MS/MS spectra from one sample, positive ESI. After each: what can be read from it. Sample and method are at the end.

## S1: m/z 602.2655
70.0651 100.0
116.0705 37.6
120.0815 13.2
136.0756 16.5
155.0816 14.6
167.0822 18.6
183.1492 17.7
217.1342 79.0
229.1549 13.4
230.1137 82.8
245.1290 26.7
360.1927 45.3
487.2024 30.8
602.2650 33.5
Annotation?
Likely formula C29H39N5O7S ([M+H]+, ion C29H40N5O7S+). Class: Polypeptides. (p = 0.96). Elutes at 5.9 min.
Structure candidates for C29H39N5O7S [M+H]+, most likely first: CSCCC(NC(=O)C1CCC(=O)N1)C(=O)N1CCCC1C(=O)NC(Cc1ccccc1)C(=O)N1CCCC1C(=O)O (in silico): 0.17; none of these: 0.83
Annotated peaks: 602.2650 precursor; 245.1290 C14H17N2O2+; 230.1137 C9H16N3O4+; 229.1549 C11H21N2O3+; 217.1342 C13H17N2O+; 167.0822 C8H11N2O2+; 155.0816 C7H11N2O2+; 136.0756 C8H10NO+; 120.0815 C8H10N+; 116.0705 C5H10NO2+; 70.0651 C4H8N+

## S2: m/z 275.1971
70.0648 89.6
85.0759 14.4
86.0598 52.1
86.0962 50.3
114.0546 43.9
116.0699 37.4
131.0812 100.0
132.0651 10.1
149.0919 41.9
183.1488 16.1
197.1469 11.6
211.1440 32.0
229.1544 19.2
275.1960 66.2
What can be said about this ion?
Likely formula C13H26N2O4 ([M+H]+, ion C13H27N2O4+). Class: Carboxylic acids and derivatives. (p = 0.97). Elutes at 5.7 min.
Annotated peaks: 275.1960 precursor; 229.1544 C11H21N2O3+ loss of C2H6O; 211.1440 C11H19N2O2+ loss of C2H8O2; 149.0919 C5H13N2O3+ loss of C8H14O; 132.0651 C5H10NO3+ loss of C8H17NO; 131.0812 C5H11N2O2+ loss of C8H16O2; 116.0699 C5H10NO2+ loss of C8H17NO2; 114.0546 C5H8NO2+ loss of C8H19NO2; 86.0962 C5H12N+ loss of C8H15NO4; 86.0598 C4H8NO+ loss of C9H19NO3; 85.0759 C4H9N2+ loss of C9H18O4; 70.0648 C4H8N+

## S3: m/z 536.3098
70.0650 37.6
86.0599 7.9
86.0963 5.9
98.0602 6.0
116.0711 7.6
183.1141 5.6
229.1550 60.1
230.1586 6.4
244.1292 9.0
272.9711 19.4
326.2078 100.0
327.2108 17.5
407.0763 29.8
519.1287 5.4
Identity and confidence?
Likely formula C26H41N5O7 ([M+H]+, ion C26H42N5O7+). Class: Polypeptides. (p = 0.95). Elutes at 6.3 min.
Structure candidates for C26H41N5O7 [M+H]+, most likely first: CC(C)CC(NC(=O)C1CCCN1C(=O)C1CCCN1C(=O)C(NC(=O)C1CCC(=O)N1)C(C)C)C(=O)O (in silico): 0.08; CCC(C)C(NC(=O)C1CCCN1C(=O)C1CCCN1C(=O)C(NC(=O)C1CCC(=O)N1)C(C)C)C(=O)O (in silico): 0.05; none of these: 0.87
Annotated peaks: 326.2078 C16H28N3O4+; 244.1292 C10H18N3O4+; 229.1550 C11H21N2O3+; 116.0711 C5H10NO2+; 98.0602 C5H8NO+; 86.0963 C5H12N+; 86.0599 C4H8NO+; 70.0650 C4H8N+

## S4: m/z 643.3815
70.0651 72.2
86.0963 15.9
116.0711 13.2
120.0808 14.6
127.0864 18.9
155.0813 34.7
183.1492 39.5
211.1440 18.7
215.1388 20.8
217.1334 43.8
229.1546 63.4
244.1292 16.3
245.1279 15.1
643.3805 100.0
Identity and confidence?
Likely formula C33H50N6O7 ([M+H]+, ion C33H51N6O7+). Class: Polypeptides. (p = 0.95). Elutes at 6.1 min.
Annotated peaks: 643.3805 precursor; 245.1279 C14H17N2O2+; 244.1292 C10H18N3O4+; 229.1546 C11H21N2O3+; 217.1334 C13H17N2O+; 215.1388 C10H19N2O3+; 211.1440 C11H19N2O2+; 155.0813 C7H11N2O2+; 127.0864 C6H11N2O+; 120.0808 C8H10N+; 116.0711 C5H10NO2+; 86.0963 C5H12N+; 70.0651 C4H8N+

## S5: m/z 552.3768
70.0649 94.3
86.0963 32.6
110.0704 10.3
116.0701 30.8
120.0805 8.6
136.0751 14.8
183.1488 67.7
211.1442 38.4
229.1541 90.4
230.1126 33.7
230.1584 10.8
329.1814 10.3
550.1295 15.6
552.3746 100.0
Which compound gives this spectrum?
Likely formula C28H49N5O6 ([M+H]+, ion C28H50N5O6+). Class: Carboxylic acids and derivatives. (p = 0.92). Elutes at 6.1 min.
Structure candidates for C28H49N5O6 [M+H]+, most likely first: CC(C)CC(N)C(=O)N1CCCC1C(=O)NC(CC(C)C)C(=O)N1CCCC1C(=O)NC(CC(C)C)C(=O)O: 0.23; CCC(C)C(N)C(=O)N1CCCC1C(=O)NC(C(=O)N1CCCC1C(=O)NC(C(=O)O)C(C)CC)C(C)CC (in silico): 0.08; none of these: 0.69
Annotated peaks: 552.3746 precursor; 329.1814 C14H25N4O5+; 230.1126 C9H16N3O4+; 229.1541 C11H21N2O3+; 211.1442 C11H19N2O2+; 136.0751 C8H10NO+; 120.0805 C8H10N+; 116.0701 C5H10NO2+; 110.0704 C5H8N3+; 86.0963 C5H12N+; 70.0649 C4H8N+

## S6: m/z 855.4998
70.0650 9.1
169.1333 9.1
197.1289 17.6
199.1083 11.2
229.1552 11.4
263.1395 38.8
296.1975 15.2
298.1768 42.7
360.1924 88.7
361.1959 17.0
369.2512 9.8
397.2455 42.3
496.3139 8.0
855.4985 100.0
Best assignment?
Likely formula C43H66N8O10 ([M+H]+, ion C43H67N8O10+). Class: Polypeptides. (p = 0.97). Elutes at 5.8 min.
Structure candidates for C43H66N8O10 [M+H]+, most likely first: CC(C)C(NC(=O)C(NC(=O)C1CCCN1C(=O)C(N)C(C)O)C(C)C)C(=O)NC(C(=O)N1CCCC1C(=O)N1CCCC1C(=O)NC(Cc1ccccc1)C(=O)O)C(C)C: 0.46; none of these: 0.54
Annotated peaks: 855.4985 precursor; 369.2512 C19H29N8+; 296.1975 C15H26N3O3+; 263.1395 C14H19N2O3+; 229.1552 C11H21N2O3+; 199.1083 C9H15N2O3+; 197.1289 C10H17N2O2+; 169.1333 C9H17N2O+; 70.0650 C4H8N+

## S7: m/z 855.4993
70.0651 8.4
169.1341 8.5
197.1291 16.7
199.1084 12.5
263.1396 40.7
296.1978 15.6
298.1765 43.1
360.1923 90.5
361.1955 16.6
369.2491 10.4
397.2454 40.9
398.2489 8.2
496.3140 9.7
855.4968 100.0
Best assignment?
Likely formula C43H66N8O10 ([M+H]+, ion C43H67N8O10+). Class: Polypeptides. (p = 0.97). Elutes at 5.9 min.
Structure candidates for C43H66N8O10 [M+H]+, most likely first: CC(C)C(NC(=O)C(NC(=O)C1CCCN1C(=O)C(N)C(C)O)C(C)C)C(=O)NC(C(=O)N1CCCC1C(=O)N1CCCC1C(=O)NC(Cc1ccccc1)C(=O)O)C(C)C: 0.46; none of these: 0.54
Annotated peaks: 855.4968 precursor; 296.1978 C17H28O4+•; 263.1396 C14H19N2O3+; 199.1084 C9H15N2O3+; 197.1291 C10H17N2O2+; 169.1341 C9H17N2O+; 70.0651 C4H8N+

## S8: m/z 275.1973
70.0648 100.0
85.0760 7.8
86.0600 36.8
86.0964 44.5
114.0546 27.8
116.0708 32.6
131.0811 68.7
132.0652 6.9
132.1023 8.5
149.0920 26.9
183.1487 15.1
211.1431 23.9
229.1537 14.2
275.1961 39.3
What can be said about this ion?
Likely formula C13H26N2O4 ([M+H]+, ion C13H27N2O4+). Class: Carboxylic acids and derivatives. (p = 0.97). Elutes at 5.8 min.
Annotated peaks: 275.1961 precursor; 229.1537 C11H21N2O3+ loss of C2H6O; 211.1431 C11H19N2O2+ loss of C2H8O2; 149.0920 C5H13N2O3+ loss of C8H14O; 132.1023 C6H14NO2+ loss of C7H13NO2; 132.0652 C5H10NO3+ loss of C8H17NO; 131.0811 C5H11N2O2+ loss of C8H16O2; 116.0708 C5H10NO2+ loss of C8H17NO2; 114.0546 C5H8NO2+ loss of C8H19NO2; 86.0964 C5H12N+ loss of C8H15NO4; 86.0600 C4H8NO+ loss of C9H19NO3; 85.0760 C4H9N2+ loss of C9H18O4; 70.0648 C4H8N+

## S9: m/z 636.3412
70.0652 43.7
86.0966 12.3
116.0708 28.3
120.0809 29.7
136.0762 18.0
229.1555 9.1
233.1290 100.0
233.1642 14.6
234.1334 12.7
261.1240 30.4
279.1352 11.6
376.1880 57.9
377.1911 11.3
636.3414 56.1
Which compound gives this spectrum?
Likely formula C34H45N5O7 ([M+H]+, ion C34H46N5O7+). (p = 0.97). Elutes at 6.3 min.
Structure candidates for C34H45N5O7 [M+H]+, most likely first: CCC(C)C(NC(=O)C(N)Cc1ccccc1)C(=O)N1CCCC1C(=O)NC(Cc1ccc(O)cc1)C(=O)N1CCCC1C(=O)O (in silico): 0.07; CC(C)CC(NC(=O)C(N)Cc1ccccc1)C(=O)N1CCCC1C(=O)NC(Cc1ccc(O)cc1)C(=O)N1CCCC1C(=O)O (in silico): 0.03; none of these: 0.90
Annotated peaks: 636.3414 precursor; 261.1240 C14H17N2O3+; 233.1642 C14H21N2O+; 233.1290 C13H17N2O2+; 136.0762 C8H10NO+; 120.0809 C8H10N+; 116.0708 C5H10NO2+; 86.0966 C5H12N+; 70.0652 C4H8N+

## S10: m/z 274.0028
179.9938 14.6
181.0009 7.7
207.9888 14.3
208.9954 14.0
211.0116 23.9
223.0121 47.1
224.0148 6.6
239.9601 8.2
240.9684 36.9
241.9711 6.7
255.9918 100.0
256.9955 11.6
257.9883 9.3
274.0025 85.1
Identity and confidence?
Likely formula C10H11NO2S3 ([M+H]+, ion C10H12NO2S3+). (p = 0.92). Elutes at 6.3 min.
Annotated peaks: 274.0025 precursor; 255.9918 C10H10NOS3+ loss of H2O; 240.9684 C9H7NOS3+•; 239.9601 C9H6NOS3+ loss of CH6O; 223.0121 C10H9NOS2+•; 211.0116 C9H9NOS2+•; 208.9954 C9H7NOS2+•; 207.9888 C9H6NOS2+ loss of CH6OS; 179.9938 C8H6NS2+ loss of C2H6O2S

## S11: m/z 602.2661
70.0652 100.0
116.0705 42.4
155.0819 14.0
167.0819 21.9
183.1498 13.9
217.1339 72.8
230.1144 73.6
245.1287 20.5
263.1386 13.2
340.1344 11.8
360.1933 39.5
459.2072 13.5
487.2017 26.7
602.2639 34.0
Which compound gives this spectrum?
Likely formula C29H39N5O7S ([M+H]+, ion C29H40N5O7S+). Class: Polypeptides. (p = 0.96). Elutes at 5.9 min.
Structure candidates for C29H39N5O7S [M+H]+, most likely first: CSCCC(NC(=O)C1CCC(=O)N1)C(=O)N1CCCC1C(=O)NC(Cc1ccccc1)C(=O)N1CCCC1C(=O)O (in silico): 0.17; none of these: 0.83
Annotated peaks: 602.2639 precursor; 487.2017 C24H31N4O5S+ loss of C5H9NO2; 263.1386 C14H19N2O3+; 245.1287 C14H17N2O2+; 217.1339 C13H17N2O+; 167.0819 C8H11N2O2+; 155.0819 C7H11N2O2+; 116.0705 C5H10NO2+; 70.0652 C4H8N+

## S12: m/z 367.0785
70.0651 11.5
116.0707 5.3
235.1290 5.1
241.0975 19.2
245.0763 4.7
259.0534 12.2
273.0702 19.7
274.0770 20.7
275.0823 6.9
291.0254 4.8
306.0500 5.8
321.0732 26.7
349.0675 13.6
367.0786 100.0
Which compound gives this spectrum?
Likely formula C16H18N2O4S2 ([M+H]+, ion C16H19N2O4S2+). (p = 0.93). Elutes at 6.2 min.
Annotated peaks: 367.0786 precursor; 349.0675 C16H17N2O3S2+ loss of H2O; 321.0732 C15H17N2O2S2+ loss of CH2O2; 291.0254 C13H11N2O2S2+ loss of C3H8O2; 274.0770 C14H14N2O2S+•; 259.0534 C13H11N2O2S+ loss of C3H8O2S; 241.0975 C14H13N2O2+ loss of C2H6O2S2; 116.0707 C5H10NO2+; 70.0651 C4H8N+

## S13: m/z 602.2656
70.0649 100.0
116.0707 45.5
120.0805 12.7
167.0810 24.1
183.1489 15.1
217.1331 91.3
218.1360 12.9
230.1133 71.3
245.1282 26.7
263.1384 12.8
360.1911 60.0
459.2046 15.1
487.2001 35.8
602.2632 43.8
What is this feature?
Likely formula C29H39N5O7S ([M+H]+, ion C29H40N5O7S+). Class: Polypeptides. (p = 0.97). Elutes at 6.1 min.
Structure candidates for C29H39N5O7S [M+H]+, most likely first: CSCCC(NC(=O)C1CCC(=O)N1)C(=O)N1CCCC1C(=O)NC(Cc1ccccc1)C(=O)N1CCCC1C(=O)O (in silico): 0.17; none of these: 0.83
Annotated peaks: 602.2632 precursor; 487.2001 C24H31N4O5S+ loss of C5H9NO2; 459.2046 C23H31N4O4S+ loss of C6H9NO3; 263.1384 C14H19N2O3+; 245.1282 C14H17N2O2+; 230.1133 C9H16N3O4+; 217.1331 C13H17N2O+; 167.0810 C8H11N2O2+; 120.0805 C8H10N+; 116.0707 C5H10NO2+; 70.0649 C4H8N+

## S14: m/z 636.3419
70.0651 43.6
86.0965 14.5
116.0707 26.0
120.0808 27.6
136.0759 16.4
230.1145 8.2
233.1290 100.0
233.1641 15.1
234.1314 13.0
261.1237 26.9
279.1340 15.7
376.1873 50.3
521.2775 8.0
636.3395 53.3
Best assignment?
Likely formula C34H45N5O7 ([M+H]+, ion C34H46N5O7+). (p = 0.98). Elutes at 6.3 min.
Structure candidates for C34H45N5O7 [M+H]+, most likely first: CCC(C)C(NC(=O)C(N)Cc1ccccc1)C(=O)N1CCCC1C(=O)NC(Cc1ccc(O)cc1)C(=O)N1CCCC1C(=O)O (in silico): 0.07; CC(C)CC(NC(=O)C(N)Cc1ccccc1)C(=O)N1CCCC1C(=O)NC(Cc1ccc(O)cc1)C(=O)N1CCCC1C(=O)O (in silico): 0.03; none of these: 0.90
Annotated peaks: 636.3395 precursor; 376.1873 C19H26N3O5+; 279.1340 C14H19N2O4+; 261.1237 C14H17N2O3+; 233.1641 C14H21N2O+; 233.1290 C13H17N2O2+; 136.0759 C8H10NO+; 120.0808 C8H10N+; 116.0707 C5H10NO2+; 86.0965 C5H12N+; 70.0651 C4H8N+

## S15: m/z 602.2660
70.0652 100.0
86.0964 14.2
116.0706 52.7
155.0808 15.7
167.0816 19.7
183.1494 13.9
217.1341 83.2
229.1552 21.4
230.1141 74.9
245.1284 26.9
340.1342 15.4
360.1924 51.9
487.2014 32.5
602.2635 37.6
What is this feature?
Likely formula C29H39N5O7S ([M+H]+, ion C29H40N5O7S+). Class: Polypeptides. (p = 0.97). Elutes at 5.9 min.
Structure candidates for C29H39N5O7S [M+H]+, most likely first: CSCCC(NC(=O)C1CCC(=O)N1)C(=O)N1CCCC1C(=O)NC(Cc1ccccc1)C(=O)N1CCCC1C(=O)O (in silico): 0.17; none of these: 0.83
Annotated peaks: 602.2635 precursor; 487.2014 C24H31N4O5S+ loss of C5H9NO2; 360.1924 C19H26N3O4+; 245.1284 C14H17N2O2+; 230.1141 C9H16N3O4+; 229.1552 C11H21N2O3+; 217.1341 C13H17N2O+; 167.0816 C8H11N2O2+; 155.0808 C7H11N2O2+; 116.0706 C5H10NO2+; 86.0964 C5H12N+; 70.0652 C4H8N+

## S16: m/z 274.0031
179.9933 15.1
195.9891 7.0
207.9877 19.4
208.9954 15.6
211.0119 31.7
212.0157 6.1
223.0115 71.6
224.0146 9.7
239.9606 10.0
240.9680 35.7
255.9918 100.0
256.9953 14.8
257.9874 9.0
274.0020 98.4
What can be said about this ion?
Likely formula C10H11NO2S3 ([M+H]+, ion C10H12NO2S3+). (p = 0.92). Elutes at 6.4 min.
Annotated peaks: 274.0020 precursor; 255.9918 C10H10NOS3+ loss of H2O; 240.9680 C9H7NOS3+•; 239.9606 C9H6NOS3+ loss of CH6O; 223.0115 C10H9NOS2+•; 211.0119 C9H9NOS2+•; 208.9954 C9H7NOS2+•; 207.9877 C9H6NOS2+ loss of CH6OS; 195.9891 C8H6NOS2+ loss of C2H6OS; 179.9933 C8H6NS2+ loss of C2H6O2S

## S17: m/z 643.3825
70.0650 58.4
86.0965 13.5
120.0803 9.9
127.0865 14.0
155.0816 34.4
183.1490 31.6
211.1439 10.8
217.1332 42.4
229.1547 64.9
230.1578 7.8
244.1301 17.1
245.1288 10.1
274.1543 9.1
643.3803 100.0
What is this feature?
Likely formula C33H50N6O7 ([M+H]+, ion C33H51N6O7+). Class: Polypeptides. (p = 0.95). Elutes at 6.2 min.
Annotated peaks: 643.3803 precursor; 274.1543 C15H20N3O2+; 245.1288 C14H17N2O2+; 229.1547 C11H21N2O3+; 217.1332 C13H17N2O+; 211.1439 C11H19N2O2+; 155.0816 C7H11N2O2+; 127.0865 C6H11N2O+; 120.0803 C8H10N+; 86.0965 C5H12N+; 70.0650 C4H8N+

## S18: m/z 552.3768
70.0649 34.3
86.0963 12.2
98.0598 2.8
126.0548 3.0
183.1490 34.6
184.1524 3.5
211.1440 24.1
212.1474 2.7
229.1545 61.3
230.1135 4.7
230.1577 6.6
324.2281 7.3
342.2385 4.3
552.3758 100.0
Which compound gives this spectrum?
Likely formula C28H49N5O6 ([M+H]+, ion C28H50N5O6+). Class: Carboxylic acids and derivatives. (p = 0.94). Elutes at 5.8 min.
Structure candidates for C28H49N5O6 [M+H]+, most likely first: CC(C)CC(N)C(=O)N1CCCC1C(=O)NC(CC(C)C)C(=O)N1CCCC1C(=O)NC(CC(C)C)C(=O)O: 0.23; CCC(C)C(N)C(=O)N1CCCC1C(=O)NC(C(=O)N1CCCC1C(=O)NC(C(=O)O)C(C)CC)C(C)CC (in silico): 0.08; none of these: 0.69
Annotated peaks: 552.3758 precursor; 342.2385 C17H32N3O4+; 324.2281 C17H30N3O3+; 230.1135 C9H16N3O4+; 229.1545 C11H21N2O3+; 211.1440 C11H19N2O2+; 126.0548 C6H8NO2+; 98.0598 C5H8NO+; 86.0963 C5H12N+; 70.0649 C4H8N+

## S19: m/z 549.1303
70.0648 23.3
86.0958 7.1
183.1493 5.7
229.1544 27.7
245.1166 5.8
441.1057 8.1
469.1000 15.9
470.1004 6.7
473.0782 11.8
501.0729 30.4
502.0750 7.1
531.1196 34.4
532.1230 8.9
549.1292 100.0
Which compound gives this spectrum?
Ion C21H22FN8O7S+; neutral C21H21FN8O7S, RDBE 15; structure open. Elutes at 6.3 min.
Annotated peaks: 549.1292 precursor; 531.1196 C21H20FN8O6S+ loss of H2O; 501.0729 C19H14FN8O6S+ loss of C2H8O; 473.0782 C18H14FN8O5S+ loss of C3H8O2; 469.1000 C19H14FN8O6+ loss of C2H8OS; 245.1166 C15H17O3+; 86.0958 C5H12N+; 70.0648 C4H8N+

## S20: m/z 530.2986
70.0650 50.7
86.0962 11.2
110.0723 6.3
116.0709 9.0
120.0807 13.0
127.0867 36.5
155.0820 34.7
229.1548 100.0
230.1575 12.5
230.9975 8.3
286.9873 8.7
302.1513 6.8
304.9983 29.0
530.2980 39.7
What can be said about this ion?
Likely formula C27H39N5O6 ([M+H]+, ion C27H40N5O6+). Class: Polypeptides. (p = 0.95). Elutes at 5.9 min.
Structure candidates for C27H39N5O6 [M+H]+, most likely first: CCC(C)C(NC(=O)C1CCCN1C(=O)C(Cc1ccccc1)NC(=O)C1CCCN1C(=O)CN)C(=O)O: 0.49; CC(C)CC(NC(=O)C1CCCN1C(=O)C(Cc1ccccc1)NC(=O)C1CCCN1C(=O)CN)C(=O)O: 0.21; none of these: 0.30
Annotated peaks: 530.2980 precursor; 229.1548 C11H21N2O3+; 155.0820 C7H11N2O2+; 127.0867 C6H11N2O+; 120.0807 C8H10N+; 116.0709 C5H10NO2+; 86.0962 C5H12N+; 70.0650 C4H8N+

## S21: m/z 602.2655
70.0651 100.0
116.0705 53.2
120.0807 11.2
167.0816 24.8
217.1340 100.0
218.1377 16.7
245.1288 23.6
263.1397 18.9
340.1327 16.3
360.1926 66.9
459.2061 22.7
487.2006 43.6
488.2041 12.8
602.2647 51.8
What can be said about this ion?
Likely formula C29H39N5O7S ([M+H]+, ion C29H40N5O7S+). Class: Polypeptides. (p = 0.99). Elutes at 6.2 min.
Structure candidates for C29H39N5O7S [M+H]+, most likely first: CSCCC(NC(=O)C1CCC(=O)N1)C(=O)N1CCCC1C(=O)NC(Cc1ccccc1)C(=O)N1CCCC1C(=O)O (in silico): 0.17; none of these: 0.83
Annotated peaks: 602.2647 precursor; 487.2006 C24H31N4O5S+ loss of C5H9NO2; 459.2061 C23H31N4O4S+ loss of C6H9NO3; 340.1327 C15H22N3O4S+; 263.1397 C14H19N2O3+; 245.1288 C14H17N2O2+; 217.1340 C13H17N2O+; 167.0816 C8H11N2O2+; 120.0807 C8H10N+; 116.0705 C5H10NO2+; 70.0651 C4H8N+

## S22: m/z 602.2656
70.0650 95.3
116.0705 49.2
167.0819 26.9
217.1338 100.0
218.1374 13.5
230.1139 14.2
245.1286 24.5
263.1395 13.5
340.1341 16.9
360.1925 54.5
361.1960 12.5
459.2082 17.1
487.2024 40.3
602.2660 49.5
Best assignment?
Likely formula C29H39N5O7S ([M+H]+, ion C29H40N5O7S+). Class: Polypeptides. (p = 0.98). Elutes at 6.2 min.
Structure candidates for C29H39N5O7S [M+H]+, most likely first: CSCCC(NC(=O)C1CCC(=O)N1)C(=O)N1CCCC1C(=O)NC(Cc1ccccc1)C(=O)N1CCCC1C(=O)O (in silico): 0.17; none of these: 0.83
Annotated peaks: 602.2660 precursor; 263.1395 C14H19N2O3+; 245.1286 C14H17N2O2+; 230.1139 C9H16N3O4+; 217.1338 C13H17N2O+; 167.0819 C8H11N2O2+; 116.0705 C5H10NO2+; 70.0650 C4H8N+

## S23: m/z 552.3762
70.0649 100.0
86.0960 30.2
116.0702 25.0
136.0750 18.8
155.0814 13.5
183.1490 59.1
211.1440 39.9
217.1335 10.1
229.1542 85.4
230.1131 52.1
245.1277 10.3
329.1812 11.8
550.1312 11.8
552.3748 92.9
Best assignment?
Likely formula C28H49N5O6 ([M+H]+, ion C28H50N5O6+). Class: Carboxylic acids and derivatives. (p = 0.94). Elutes at 6.1 min.
Structure candidates for C28H49N5O6 [M+H]+, most likely first: CC(C)CC(N)C(=O)N1CCCC1C(=O)NC(CC(C)C)C(=O)N1CCCC1C(=O)NC(CC(C)C)C(=O)O: 0.23; CCC(C)C(N)C(=O)N1CCCC1C(=O)NC(C(=O)N1CCCC1C(=O)NC(C(=O)O)C(C)CC)C(C)CC (in silico): 0.08; none of these: 0.69
Annotated peaks: 552.3748 precursor; 329.1812 C14H25N4O5+; 245.1277 C14H17N2O2+; 230.1131 C9H16N3O4+; 229.1542 C11H21N2O3+; 217.1335 C13H17N2O+; 211.1440 C11H19N2O2+; 155.0814 C7H11N2O2+; 136.0750 C8H10NO+; 116.0702 C5H10NO2+; 86.0960 C5H12N+; 70.0649 C4H8N+

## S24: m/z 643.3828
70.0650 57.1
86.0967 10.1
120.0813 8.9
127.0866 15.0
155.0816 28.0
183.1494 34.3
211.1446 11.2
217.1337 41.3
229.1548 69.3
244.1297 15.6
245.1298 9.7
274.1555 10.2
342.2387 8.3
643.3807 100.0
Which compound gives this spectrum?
Likely formula C33H50N6O7 ([M+H]+, ion C33H51N6O7+). Class: Polypeptides. (p = 0.96). Elutes at 6.2 min.
Annotated peaks: 643.3807 precursor; 342.2387 C17H32N3O4+; 274.1555 C15H20N3O2+; 244.1297 C10H18N3O4+; 229.1548 C11H21N2O3+; 217.1337 C13H17N2O+; 211.1446 C11H19N2O2+; 155.0816 C7H11N2O2+; 127.0866 C6H11N2O+; 120.0813 C8H10N+; 86.0967 C5H12N+; 70.0650 C4H8N+

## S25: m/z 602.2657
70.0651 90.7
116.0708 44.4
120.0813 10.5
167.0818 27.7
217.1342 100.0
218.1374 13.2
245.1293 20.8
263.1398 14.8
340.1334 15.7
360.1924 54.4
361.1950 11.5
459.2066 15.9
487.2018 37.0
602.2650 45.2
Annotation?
Likely formula C29H39N5O7S ([M+H]+, ion C29H40N5O7S+). Class: Polypeptides. (p = 0.99). Elutes at 6.3 min.
Structure candidates for C29H39N5O7S [M+H]+, most likely first: CSCCC(NC(=O)C1CCC(=O)N1)C(=O)N1CCCC1C(=O)NC(Cc1ccccc1)C(=O)N1CCCC1C(=O)O (in silico): 0.17; none of these: 0.83
Annotated peaks: 602.2650 precursor; 459.2066 C23H31N4O4S+ loss of C6H9NO3; 360.1924 C19H26N3O4+; 263.1398 C14H19N2O3+; 217.1342 C13H17N2O+; 167.0818 C8H11N2O2+; 120.0813 C8H10N+; 116.0708 C5H10NO2+; 70.0651 C4H8N+

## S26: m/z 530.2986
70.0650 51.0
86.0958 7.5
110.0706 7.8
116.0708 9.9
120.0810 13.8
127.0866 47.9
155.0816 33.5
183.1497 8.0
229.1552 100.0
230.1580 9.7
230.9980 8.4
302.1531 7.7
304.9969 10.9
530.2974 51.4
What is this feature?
Likely formula C27H39N5O6 ([M+H]+, ion C27H40N5O6+). Class: Polypeptides. (p = 0.97). Elutes at 5.8 min.
Structure candidates for C27H39N5O6 [M+H]+, most likely first: CCC(C)C(NC(=O)C1CCCN1C(=O)C(Cc1ccccc1)NC(=O)C1CCCN1C(=O)CN)C(=O)O: 0.49; CC(C)CC(NC(=O)C1CCCN1C(=O)C(Cc1ccccc1)NC(=O)C1CCCN1C(=O)CN)C(=O)O: 0.21; none of these: 0.30
Annotated peaks: 530.2974 precursor; 229.1552 C11H21N2O3+; 155.0816 C7H11N2O2+; 127.0866 C6H11N2O+; 120.0810 C8H10N+; 116.0708 C5H10NO2+; 110.0706 C5H8N3+; 86.0958 C5H12N+; 70.0650 C4H8N+

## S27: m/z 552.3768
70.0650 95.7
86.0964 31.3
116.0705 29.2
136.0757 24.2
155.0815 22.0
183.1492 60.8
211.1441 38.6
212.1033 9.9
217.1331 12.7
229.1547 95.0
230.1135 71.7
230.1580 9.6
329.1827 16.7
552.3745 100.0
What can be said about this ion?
Likely formula C28H49N5O6 ([M+H]+, ion C28H50N5O6+). Class: Carboxylic acids and derivatives. (p = 0.93). Elutes at 6.1 min.
Structure candidates for C28H49N5O6 [M+H]+, most likely first: CC(C)CC(N)C(=O)N1CCCC1C(=O)NC(CC(C)C)C(=O)N1CCCC1C(=O)NC(CC(C)C)C(=O)O: 0.23; CCC(C)C(N)C(=O)N1CCCC1C(=O)NC(C(=O)N1CCCC1C(=O)NC(C(=O)O)C(C)CC)C(C)CC (in silico): 0.08; none of these: 0.69
Annotated peaks: 552.3745 precursor; 230.1135 C9H16N3O4+; 229.1547 C11H21N2O3+; 217.1331 C13H17N2O+; 212.1033 C9H14N3O3+; 211.1441 C11H19N2O2+; 155.0815 C7H11N2O2+; 136.0757 C8H10NO+; 116.0705 C5H10NO2+; 86.0964 C5H12N+; 70.0650 C4H8N+

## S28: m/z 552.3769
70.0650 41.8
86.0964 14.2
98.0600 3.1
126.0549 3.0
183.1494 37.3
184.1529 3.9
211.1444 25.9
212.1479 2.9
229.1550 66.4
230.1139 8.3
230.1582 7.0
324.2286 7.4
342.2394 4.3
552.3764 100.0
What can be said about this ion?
Likely formula C28H49N5O6 ([M+H]+, ion C28H50N5O6+). Class: Carboxylic acids and derivatives. (p = 0.95). Elutes at 5.8 min.
Structure candidates for C28H49N5O6 [M+H]+, most likely first: CC(C)CC(N)C(=O)N1CCCC1C(=O)NC(CC(C)C)C(=O)N1CCCC1C(=O)NC(CC(C)C)C(=O)O: 0.23; CCC(C)C(N)C(=O)N1CCCC1C(=O)NC(C(=O)N1CCCC1C(=O)NC(C(=O)O)C(C)CC)C(C)CC (in silico): 0.08; none of these: 0.69
Annotated peaks: 552.3764 precursor; 342.2394 C17H32N3O4+; 324.2286 C17H30N3O3+; 230.1139 C9H16N3O4+; 229.1550 C11H21N2O3+; 211.1444 C11H19N2O2+; 126.0549 C6H8NO2+; 98.0600 C5H8NO+; 86.0964 C5H12N+; 70.0650 C4H8N+

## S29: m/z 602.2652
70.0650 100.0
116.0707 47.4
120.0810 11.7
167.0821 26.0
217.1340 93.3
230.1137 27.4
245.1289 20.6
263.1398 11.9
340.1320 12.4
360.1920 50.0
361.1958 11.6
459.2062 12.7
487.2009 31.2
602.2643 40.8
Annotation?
Likely formula C29H39N5O7S ([M+H]+, ion C29H40N5O7S+). (p = 0.98). Elutes at 6.1 min.
Structure candidates for C29H39N5O7S [M+H]+, most likely first: CSCCC(NC(=O)C1CCC(=O)N1)C(=O)N1CCCC1C(=O)NC(Cc1ccccc1)C(=O)N1CCCC1C(=O)O (in silico): 0.17; none of these: 0.83
Annotated peaks: 602.2643 precursor; 487.2009 C24H31N4O5S+ loss of C5H9NO2; 459.2062 C23H31N4O4S+ loss of C6H9NO3; 340.1320 C15H22N3O4S+; 245.1289 C14H17N2O2+; 230.1137 C9H16N3O4+; 217.1340 C13H17N2O+; 167.0821 C8H11N2O2+; 120.0810 C8H10N+; 116.0707 C5H10NO2+; 70.0650 C4H8N+

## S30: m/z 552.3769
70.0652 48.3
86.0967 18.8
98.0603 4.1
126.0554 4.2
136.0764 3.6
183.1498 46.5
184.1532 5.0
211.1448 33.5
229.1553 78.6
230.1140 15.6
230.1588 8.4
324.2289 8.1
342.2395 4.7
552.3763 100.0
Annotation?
Likely formula C28H49N5O6 ([M+H]+, ion C28H50N5O6+). Class: Carboxylic acids and derivatives. (p = 0.95). Elutes at 5.8 min.
Structure candidates for C28H49N5O6 [M+H]+, most likely first: CC(C)CC(N)C(=O)N1CCCC1C(=O)NC(CC(C)C)C(=O)N1CCCC1C(=O)NC(CC(C)C)C(=O)O: 0.23; CCC(C)C(N)C(=O)N1CCCC1C(=O)NC(C(=O)N1CCCC1C(=O)NC(C(=O)O)C(C)CC)C(C)CC (in silico): 0.08; none of these: 0.69
Annotated peaks: 552.3763 precursor; 230.1140 C9H16N3O4+; 229.1553 C11H21N2O3+; 211.1448 C11H19N2O2+; 136.0764 C8H10NO+; 126.0554 C6H8NO2+; 98.0603 C5H8NO+; 86.0967 C5H12N+; 70.0652 C4H8N+

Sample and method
Organism or sample type: Burkholderia
Acquired on: impact
Preparation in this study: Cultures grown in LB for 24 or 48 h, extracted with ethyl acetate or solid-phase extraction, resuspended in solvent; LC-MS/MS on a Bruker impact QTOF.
Medium: LB
Genotype: hmgA variant
Extract: solid-phase extraction
Strain: Burkholderia cenocepacia K56-2
Data set: Burkholderia trimethoprim LB
Keywords: Burkholderia, Trimethoprim
